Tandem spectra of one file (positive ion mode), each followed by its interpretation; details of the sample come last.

{"id": 1, "parent_mz": 556.4422, "z": "1+", "collision_energy": 30, "peak_list": {"371.2271": [22, "C16H35O9+"],"277.7772": 18,"177.1134": 22,"168.1049": 20,"136.9984": 18,"133.0857": [100, "C6H13O3+"],"133.0754": 19,"132.0123": 19,"89.0596": [97, "C4H9O2+"],"88.1119": 40,"59.0601": 18}}
Annotation: Ion formula C28H62NO9+; adduct and structure open. (p = 1.00). Elutes at 18.0 min.

{"id": 2, "parent_mz": 706.5976, "z": "1+", "collision_energy": 30, "peak_list": {"588.5066": 7,"587.5033": [60, "C38H67O4+"],"422.3342": 6,"421.3311": [100, "C26H45O4+"],"410.3352": 4,"409.3312": [75, "C25H45O4+"],"263.2363": [11, "C18H31O+"],"251.2369": [5, "C17H31O+"],"163.1476": [5, "C12H19+"],"159.1016": [6, "C8H15O3+"],"149.1323": [6, "C11H17+"],"137.1325": [6, "C10H17+"],"135.1167": [9, "C10H15+"],"123.1164": [7, "C9H15+"],"121.1009": [9, "C9H13+"],"109.1009": [12, "C8H13+"],"97.1011": [6, "C7H13+"],"95.0854": [18, "C7H11+"],"93.0696": [5, "C7H9+"],"85.0647": [25, "C5H9O+"],"83.0854": [7, "C6H11+"],"81.0698": [16, "C6H9+"]}}
Annotation: Best ion formula, uncertain: C43H80NO6+. Elutes at 18.1 min.

{"id": 3, "parent_mz": 845.7096, "z": "1+", "collision_energy": 30, "peak_list": {"184.0733": [100, "C5H15NO4P+"]}}
Annotation: Ion formula C48H98N2O7P+; adduct and structure open. (p = 0.98). Elutes at 18.0 min.

{"id": 4, "parent_mz": 619.5660, "z": "1+", "collision_energy": 30, "peak_list": {"619.5582": [22, "C40H75O4+ precursor"],"578.6702": 19,"549.0099": 17,"419.3409": 16,"337.2723": [100, "C21H37O3+"],"274.1587": 17,"184.0723": [16, "C9H12O4+•"],"109.1013": [29, "C8H13+"],"97.1012": [30, "C7H13+"],"95.0855": [37, "C7H11+"],"92.9098": 16,"92.8820": 18,"85.1012": [16, "C6H13+"],"83.0855": [42, "C6H11+"],"81.0697": [36, "C6H9+"],"71.0856": [24, "C5H11+"],"67.0539": [16, "C5H7+"]}}
Annotation: Best ion formula, uncertain: C40H75O4+. (p = 0.79). Elutes at 18.0 min.

{"id": 5, "parent_mz": 860.7175, "z": "1+", "collision_energy": 30, "peak_list": {"698.6661": [7, "C43H88NO5+"],"681.6589": 15,"680.6546": [100, "C43H86NO4+"],"663.6497": 4,"662.6459": 23,"644.6359": 4,"412.4174": 3,"384.3833": 3,"314.3054": [11, "C19H40NO2+"],"296.2946": [26, "C19H38NO+"],"286.2740": [12, "C17H36NO2+"],"279.2672": [4, "C19H35O+"],"278.2843": [9, "C19H36N+"],"268.2634": [32, "C17H34NO+"],"266.2864": 3,"251.2352": 5,"250.2525": [12, "C17H32N+"],"238.2547": 3}}
Annotation: Ion C49H98NO10+, likely [M+H]+ of C49H97NO10; structure open. (p = 0.98). Elutes at 18.0 min.

{"id": 6, "parent_mz": 610.6132, "z": "1+", "collision_energy": 30, "peak_list": {"593.6063": 10,"592.6020": [100, "C39H78NO2+ (H2O lost)"],"574.5912": [7, "C39H76NO+ (2 H2O lost)"],"340.3568": [18, "C22H46NO+"],"288.2894": [10, "C17H38NO2+"],"270.2787": [37, "C17H36NO+"],"252.2682": [21, "C17H34N+"],"109.1009": 2,"95.0853": 3,"81.0696": 2}}
Annotation: Ion C39H80NO3+, likely [M+H]+ of C39H79NO3; structure open. (p = 0.99). Elutes at 18.1 min.

{"id": 7, "parent_mz": 652.6240, "z": "1+", "collision_energy": 30, "peak_list": {"634.6110": [4, "C41H80NO3+ (H2O lost)"],"616.6011": [10, "C41H78NO2+ (2 H2O lost)"],"604.6030": [4, "C40H78NO2+ (CH4O2 lost)"],"268.2630": [14, "C17H34NO+"],"251.2560": 3,"250.2527": [100, "C17H32N+"],"238.2526": [25, "C16H32N+"]}}
Annotation: Ion formula C41H82NO4+; adduct and structure open. (p = 1.00). Elutes at 18.1 min.

{"id": 8, "parent_mz": 678.6030, "z": "1+", "collision_energy": 30, "peak_list": {"643.5659": [41, "C42H75O4+ (H2O + NH3 lost)"],"367.3228": 6,"366.3030": 5,"365.3047": [100, "C23H41O3+"],"363.2912": 6,"355.3202": [10, "C22H43O3+"],"353.3047": [95, "C22H41O3+"],"291.2689": 10,"232.2360": 5,"135.1160": [7, "C10H15+"],"123.1160": [10, "C9H15+"],"121.1015": [10, "C9H13+"],"109.1011": [15, "C8H13+"],"107.0857": [6, "C8H11+"],"102.1279": 6,"97.1007": [8, "C7H13+"],"95.0856": [19, "C7H11+"],"88.1120": 11,"83.0857": [12, "C6H11+"],"81.0698": [12, "C6H9+"]}}
Annotation: Ion formula C42H80NO5+; adduct and structure open. (p = 1.00). Elutes at 18.0 min.

{"id": 9, "parent_mz": 877.7361, "z": "1+", "collision_energy": 30, "peak_list": {"184.0731": [100, "C5H15NO4P+"],"124.9995": 2}}
Annotation: Ion formula C49H102N2O8P+; adduct and structure open. (p = 0.97). Elutes at 18.1 min.

{"id": 10, "parent_mz": 684.6497, "z": "1+", "collision_energy": 30, "peak_list": {"667.6404": 14,"666.6391": [100, "C42H84NO4+ (H2O lost)"],"649.6304": 4,"648.6290": [29, "C42H82NO3+ (2 H2O lost)"],"630.6132": 6,"440.4090": 2,"398.4012": 7,"304.2841": [6, "C17H38NO3+"],"286.2739": [38, "C17H36NO2+"],"269.2687": 4,"268.2634": [87, "C17H34NO+"],"251.2355": [15, "C17H31O+"],"250.2529": [37, "C17H32N+"],"238.2529": [10, "C16H32N+"],"95.0855": 3,"90.0546": 3,"83.0856": 3,"74.0714": 5}}
Annotation: Ion C42H86NO5+, likely [M+H]+ of C42H85NO5; structure open. (p = 0.99). Elutes at 18.2 min.

{"id": 11, "parent_mz": 776.6167, "z": "1+", "collision_energy": 30, "peak_list": {"758.5882": 14,"636.5978": 12,"635.5962": [100, "C41H79O4+"],"184.0729": [26, "C5H15NO4P+"],"109.1016": [6, "C8H13+"],"97.1008": [8, "C7H13+"],"95.0852": [14, "C7H11+"],"89.0599": 5,"88.1119": [9, "C5H14N+"],"85.1009": [8, "C6H13+"]}}
Annotation: Ion formula C43H87NO8P+; adduct and structure open. (p = 0.98). Elutes at 18.0 min.

{"id": 12, "parent_mz": 640.5876, "z": "1+", "collision_energy": 30, "peak_list": {"606.5541": 5,"605.5502": [59, "C39H73O4+ (H2O + NH3 lost)"],"353.3062": 13,"342.3061": 4,"341.3047": [100, "C21H41O3+"],"340.2937": 5,"339.3327": 3,"339.2893": [93, "C21H39O3+"],"327.2894": [16, "C20H39O3+"],"265.2528": [5, "C18H33O+"],"135.1170": [5, "C10H15+"],"123.1169": [6, "C9H15+"],"121.1014": 4,"111.1167": 3,"109.1007": [8, "C8H13+"],"97.1011": [11, "C7H13+"],"95.0853": [13, "C7H11+"],"85.1013": [6, "C6H13+"],"83.0855": [6, "C6H11+"],"81.0700": [5, "C6H9+"],"71.0854": [6, "C5H11+"],"69.0698": [6, "C5H9+"]}}
Annotation: [M+NH4]+ of DG 18:0_18:1, C39H74O5 (rule-based lipid annotation). Chain lengths come from the fragments; sn-positions and double-bond positions are open. Elutes at 18.1 min.

{"id": 13, "parent_mz": 551.5762, "z": "1+", "collision_energy": 30, "peak_list": {"211.1424": 35,"111.1163": [41, "C8H15+"],"109.1009": [81, "C8H13+"],"97.1012": [39, "C7H13+"],"95.0854": [100, "C7H11+"],"83.0859": [47, "C6H11+"],"81.0699": [67, "C6H9+"],"71.0852": [35, "C5H11+"],"59.0603": 46}}
Annotation: Best ion formula, uncertain: C37H75O2+. (p = 0.62). Elutes at 18.2 min.

{"id": 14, "parent_mz": 632.5951, "z": "1+", "collision_energy": 30, "peak_list": {"632.5947": [100, "C39H79NNaO3+ precursor"],"250.2533": [2, "C17H32N+"],"178.0457": 1}}
Annotation: Lipid Cer 39:0;O2 (C39H79NO3, [M+Na]+); chains and positions are not fixed. Another ion of the same compound would help confirm this. (p = 0.92). Elutes at 18.2 min.

{"id": 15, "parent_mz": 844.6786, "z": "1+", "collision_energy": 30, "peak_list": {"184.0733": [100, "C5H15NO4P+"]}}
Annotation: Ion C48H95NO8P+, likely [M+H]+ of C48H94NO8P; structure open. (p = 1.00). Elutes at 18.0 min.

{"id": 16, "parent_mz": 568.5662, "z": "1+", "collision_energy": 30, "peak_list": {"568.5658": [100, "C36H74NO3+ precursor"],"505.8778": 3,"312.3279": 12,"311.2941": [24, "C20H39O2+"],"284.2950": [26, "C18H38NO+"],"283.2620": [9, "C18H35O2+"],"259.0359": 3,"88.1122": 3,"81.9173": 3}}
Annotation: Ion formula C36H74NO3+; adduct and structure open. Class: Fatty Acyls. (p = 0.99). Elutes at 18.1 min.

{"id": 17, "parent_mz": 622.6132, "z": "1+", "collision_energy": 30, "peak_list": {"604.5988": 7,"586.5936": 2,"268.2631": [17, "C17H34NO+"],"251.2555": 2,"250.2527": [100, "C17H32N+"],"238.2523": [8, "C16H32N+"],"236.2374": [5, "C16H30N+"],"121.1016": 2}}
Annotation: Ion C40H80NO3+, likely [M+H]+ of C40H79NO3; structure open. Class: Sphingolipids. (p = 0.99). Elutes at 18.1 min.

{"id": 18, "parent_mz": 786.6390, "z": "1+", "collision_energy": 30, "peak_list": {"645.6248": 23,"184.0735": [100, "C5H15NO4P+"],"161.1325": [18, "C12H17+"],"149.1331": [27, "C11H17+"],"137.1322": [26, "C10H17+"],"135.1173": [22, "C10H15+"],"123.1171": [18, "C9H15+"],"121.1018": [20, "C9H13+"],"109.1012": [42, "C8H13+"],"107.0852": [24, "C8H11+"],"98.8559": 12,"95.0855": [35, "C7H11+"],"93.0693": [14, "C7H9+"],"85.1009": [22, "C6H13+"]}}
Annotation: Level 4: C45H89NO7P+. Elutes at 18.1 min.

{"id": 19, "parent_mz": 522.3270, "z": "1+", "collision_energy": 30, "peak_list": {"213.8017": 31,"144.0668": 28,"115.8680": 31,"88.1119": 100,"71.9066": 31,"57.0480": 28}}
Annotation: Unknown. Elutes at 18.1 min.

{"id": 20, "parent_mz": 645.5428, "z": "1+", "collision_energy": 30, "peak_list": {"645.5421": [100, "C39H74NaO5+ precursor"],"627.5012": 2,"417.3867": 3,"220.8051": 2,"197.0800": [20, "C10H13O4+"],"95.0849": [4, "C7H11+"],"89.0592": 4}}
Annotation: Best ion formula, uncertain: C39H74NaO5+. Elutes at 18.2 min.

{"id": 21, "parent_mz": 802.6325, "z": "1+", "collision_energy": 30, "peak_list": {"662.6165": 10,"661.6124": [100, "C43H81O4+"],"308.2942": 3,"265.2520": [4, "C18H33O+"],"184.0730": [5, "C5H15NO4P+"],"135.1167": 2,"123.1166": 3,"111.1166": 3,"109.1010": [6, "C8H13+"],"97.1009": [6, "C7H13+"],"95.0852": [10, "C7H11+"],"85.1011": 3}}
Annotation: Ion formula C45H89NO8P+; adduct and structure open. (p = 1.00). Elutes at 18.1 min.

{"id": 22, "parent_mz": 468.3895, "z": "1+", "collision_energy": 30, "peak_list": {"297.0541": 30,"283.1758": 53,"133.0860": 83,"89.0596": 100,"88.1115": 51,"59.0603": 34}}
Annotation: Ion formula C24H54NO7+; adduct and structure open. (p = 0.98). Elutes at 18.0 min.

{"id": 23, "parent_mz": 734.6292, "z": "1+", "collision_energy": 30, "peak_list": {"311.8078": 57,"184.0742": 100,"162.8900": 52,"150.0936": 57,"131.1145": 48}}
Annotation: No confident match or formula. Elutes at 18.0 min.

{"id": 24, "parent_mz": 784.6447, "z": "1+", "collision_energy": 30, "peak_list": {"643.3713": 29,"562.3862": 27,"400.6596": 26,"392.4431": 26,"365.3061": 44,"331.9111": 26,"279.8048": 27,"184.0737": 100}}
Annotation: No annotation. Elutes at 18.0 min.

{"id": 25, "parent_mz": 756.6132, "z": "1+", "collision_energy": 30, "peak_list": {"637.5195": 15,"443.3156": [26, "C28H43O4+"],"437.3622": [100, "C27H49O4+"],"353.3045": [20, "C22H41O3+"],"267.2101": [13, "C20H27+"],"201.1635": [36, "C15H21+"],"173.1321": [13, "C13H17+"],"159.1170": [16, "C12H15+"],"159.1014": [33, "C8H15O3+"],"145.1010": [18, "C11H13+"],"133.1009": [16, "C10H13+"],"131.0853": [27, "C10H11+"],"121.1009": [15, "C9H13+"],"119.0853": [21, "C9H11+"],"117.0696": [20, "C9H9+"],"109.1009": [15, "C8H13+"],"105.0696": [13, "C8H9+"],"95.0853": [21, "C7H11+"],"93.0696": [14, "C7H9+"],"91.0540": [16, "C7H7+"],"85.0647": [24, "C5H9O+"],"81.0698": [18, "C6H9+"]}}
Annotation: Best ion formula, uncertain: C47H82NO6+. Elutes at 18.1 min.

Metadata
Source: Caenorhabditis elegans
Instrument: Thermo Orbitrap ID-X Tribrid
Sample metadata: genotype: wild type; time: day 1 adult; medium: NGM plates with OP50, 51 mM NaCl; material: whole worms (day 1 adults); method: positive mode lipidomics, C18; chromatography: Reversed phase; Thermo Accucore Vanquish C18+ UHPLC (100 x 2.1mm, 1.5um)
Data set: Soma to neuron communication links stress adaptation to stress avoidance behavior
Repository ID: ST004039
